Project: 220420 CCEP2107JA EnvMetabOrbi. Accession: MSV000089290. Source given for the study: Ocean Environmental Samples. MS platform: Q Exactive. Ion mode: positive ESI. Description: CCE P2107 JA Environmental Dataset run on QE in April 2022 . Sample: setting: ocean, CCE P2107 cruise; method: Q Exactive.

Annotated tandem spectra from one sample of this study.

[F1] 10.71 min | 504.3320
VERY STRONG, above 70% of base peak | 221.1174 [C13H17O3+]
STRONG, 30-70% | 277.1800 [C17H25O3+], 85.0285 [C4H5O2+]
MEDIUM, 10-30% | 175.1119 [C12H15O+]
WEAK, below 10% | 295.1905 [C17H27O4+], 211.1329, 203.1067 [C13H15O2+], 193.1225 [C12H17O2+], 179.1067, 161.0962, 133.1012
Annotation: Ion formula C29H46NO6+; adduct and structure open. (p = 0.93)

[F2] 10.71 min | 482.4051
VERY STRONG, above 70% of base peak | 89.0598
STRONG, 30-70% | 133.0860, 85.1014 [C6H13+]
MEDIUM, 10-30% | 465.3792 [C25H53O7+], 283.1753 [C12H27O7+], 177.1124
WEAK, below 10% | 315.2906, 239.1496, 237.1130, 221.1390, 195.1228 [C8H19O5+], 117.0911, 113.1325, 111.1170, 99.1168 [C7H15+], 97.1013 [C7H13+], 87.0441 [C4H7O2+], 83.0856 [C6H11+]
Annotation: Likely formula C25H52O7 ([M+NH4]+, ion C25H56NO7+). Likely class: Organooxygen compounds. (p = 0.98).
Candidates for C25H52O7 [M+NH4]+, with the chance of each: CCCCCCCCCCCCCOCCOCCOCCOCCOCCOCCO, p=30%; CC(C)CCCCCCCCCCOCCOCCOCCOCCOCCOCCO, p=9%; none of these, p=61%

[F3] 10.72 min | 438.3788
VERY STRONG, above 70% of base peak | 133.0860, 89.0598
STRONG, 30-70% | 421.3526 [C23H49O6+], 239.1491 [C10H23O6+], 85.1014 [C6H13+]
MEDIUM, 10-30% | 177.1124
WEAK, below 10% | 337.2011, 271.2634, 221.1176, 195.1227 [C8H19O5+], 151.0966 [C6H15O4+], 117.0911, 113.1322, 111.1169, 99.1170, 97.1012, 87.0441, 83.0858 [C6H11+]
Annotation: Likely formula C23H48O6 ([M+NH4]+, ion C23H52NO6+). Likely class: Organooxygen compounds. (p = 0.98).
Candidates for C23H48O6 [M+NH4]+, with the chance of each: 2-[2-[2-[2-(2-tridecoxyethoxy)ethoxy]ethoxy]ethoxy]ethanol, CCCCCCCCCCCCCOCCOCCOCCOCCOCCO, p=30%; none of these, p=70%

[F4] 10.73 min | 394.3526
VERY STRONG, above 70% of base peak | 195.1228 [C8H19O5+], 89.0598
STRONG, 30-70% | 377.3266 [C21H45O5+], 133.0860, 85.1014 [C6H13+]
MEDIUM, 10-30% | 177.1123, 85.0650 [C5H9O+]
WEAK, below 10% | 265.1435, 233.1897, 219.1745, 151.0967 [C6H15O4+], 149.0598, 113.0960 [C7H13O+], 111.1170, 107.0704 [C4H11O3+], 107.0492 [C7H7O+], 97.1013, 87.0442 [C4H7O2+]
Annotation: Likely formula C21H44O5 ([M+NH4]+, ion C21H48NO5+). Likely class: Organooxygen compounds. (p = 0.98).
Candidates for C21H44O5 [M+NH4]+, with the chance of each: 2-[2-[2-(2-tridecoxyethoxy)ethoxy]ethoxy]ethanol, CCCCCCCCCCCCCOCCOCCOCCOCCO, p=39%; 2-[2-[2-[2-(11-methyldodecoxy)ethoxy]ethoxy]ethoxy]ethanol, CC(C)CCCCCCCCCCOCCOCCOCCOCCO, p=11%; CCCCCCCCCC(C)CCOCCOCCOCCOCCO (in silico), p=3%; none of these, p=47%

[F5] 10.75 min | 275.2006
VERY STRONG, above 70% of base peak | 275.2009 [C18H27O2+ (precursor)]
STRONG, 30-70% | 233.1538 [C15H21O2+], 220.1460 [C14H20O2+•]
MEDIUM, 10-30% | 246.1617 [C16H22O2+•], 219.1382 [C14H19O2+]
WEAK, below 10% | 273.1851, 247.1692 [C16H23O2+], 231.1373, 205.1226 [C13H17O2+], 204.1147, 191.1431 [C13H19O+], 191.1063 [C12H15O2+], 177.0917, 117.0547
Annotation: Ion formula probably C18H27O2+. (p = 0.86)

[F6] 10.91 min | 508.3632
VERY STRONG, above 70% of base peak | 197.1537 [C12H21O2+]
STRONG, 30-70% | 221.1172 [C13H17O3+], 141.0910 [C8H13O2+]
MEDIUM, 10-30% | 123.0804 [C8H11O+], 85.0287 [C4H5O2+]
WEAK, below 10% | 363.6923, 314.2488 [C21H32NO+], 314.2167, 295.1897 [C17H27O4+], 221.0970 [C16H13O+], 207.0610, 203.1070 [C13H15O2+], 175.1115 [C12H15O+], 168.0943, 161.0963, 123.1161, 95.0855 [C7H11+], 92.0269
Annotation: Ion formula probably C29H50NO6+. (p = 0.80)

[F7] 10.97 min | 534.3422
VERY STRONG, above 70% of base peak | 237.1124 [C13H17O4+], 209.1174 [C12H17O3+]
MEDIUM, 10-30% | 517.3163 [C30H45O7+], 461.2535 [C26H37O7+], 293.1750 [C17H25O4+]
WEAK, below 10% | 219.1022, 207.1380, 191.1063, 181.1224, 181.0494 [C9H9O4+], 163.0392, 153.0547 [C8H9O3+]
Annotation: Likely formula C30H44O7 ([M+NH4]+, ion C30H48NO7+). (p = 0.93)

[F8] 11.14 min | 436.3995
VERY STRONG, above 70% of base peak | 195.1229 [C8H19O5+]
STRONG, 30-70% | 89.0599
MEDIUM, 10-30% | 149.0236, 133.0864, 87.0442 [C4H7O2+]
WEAK, below 10% | 436.3995 [C24H54NO5+ (precursor)], 191.8508, 171.1496, 122.9150, 107.0862 [C8H11+], 106.9156, 95.0855 [C7H11+], 91.8924
Annotation: Likely formula C24H50O5 ([M+NH4]+, ion C24H54NO5+). Likely class: Organooxygen compounds. (p = 0.92).
Candidates for C24H50O5 [M+NH4]+, with the chance of each: 2-[2-[2-(2-hexadecoxyethoxy)ethoxy]ethoxy]ethanol, CCCCCCCCCCCCCCCCOCCOCCOCCOCCO, p=51%; none of these, p=49%

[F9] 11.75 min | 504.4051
VERY STRONG, above 70% of base peak | 184.0970 [C9H14NO3+], 166.0865 [C9H12NO2+]
STRONG, 30-70% | 106.0653 [C7H8N+]
MEDIUM, 10-30% | 504.4064 [C31H54NO4+ (precursor)], 167.0708 [C9H11O3+]
WEAK, below 10% | 469.3643, 149.0600 [C9H9O2+], 148.0757, 124.0756, 122.0964, 121.0647 [C8H9O+], 120.0809, 107.0494, 105.0701, 91.8909
Annotation: Ion formula probably C31H54NO4+. (p = 0.63)

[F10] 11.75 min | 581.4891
VERY STRONG, above 70% of base peak | 184.0970 [C9H14NO3+], 166.0864 [C9H12NO2+]
STRONG, 30-70% | 106.0652 [C7H8N+]
MEDIUM, 10-30% | 504.4053 [C31H54NO4+], 167.0703 [C9H11O3+]
WEAK, below 10% | 212.1282, 149.0599, 148.0757, 124.0760, 121.0648, 107.0494, 105.0701
Annotation: The ion is best explained as C34H65N2O5+.

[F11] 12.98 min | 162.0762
VERY STRONG, above 70% of base peak | 116.0708 [C5H10NO2+]
MEDIUM, 10-30% | 162.0765 [C6H12NO4+ (precursor)]
WEAK, below 10% | 144.0658 [C6H10NO3+], 138.9928
Annotation: Likely formula C6H11NO4 ([M+H]+, ion C6H12NO4+). (p = 0.89)
